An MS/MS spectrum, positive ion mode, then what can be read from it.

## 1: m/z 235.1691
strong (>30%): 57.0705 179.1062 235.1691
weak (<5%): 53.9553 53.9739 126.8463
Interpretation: Main product ions: 179.1062 C11H15O2+, 57.0705 C4H9+. Likely formula C15H22O2 ([M+H]+, ion C15H23O2+). It comes off at 4 s.
Structure candidates for C15H22O2 [M+H]+, most likely first: 3,5-Ditert-butyl-4-hydroxybenzaldehyde, CC(C)(C)c1cc(C=O)cc(C(C)(C)C)c1O, p=41% | 3,5-Di-tert-butylsalicylaldehyde, CC(C)(C)c1cc(C=O)c(O)c(C(C)(C)C)c1, p=6% | other, p=53%

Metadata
Source: Pseudomonas donghuensis
Acquired on: Q Exactive HF
Study design: Non-targeted metabolomics compares Pseudomonas donghuensis SVBP6 wild type with a mutant strain, sampled at different growth phases, to find a fungistatic metabolite. Medium-only controls and blanks are included.
Strain: SVBP6
Title: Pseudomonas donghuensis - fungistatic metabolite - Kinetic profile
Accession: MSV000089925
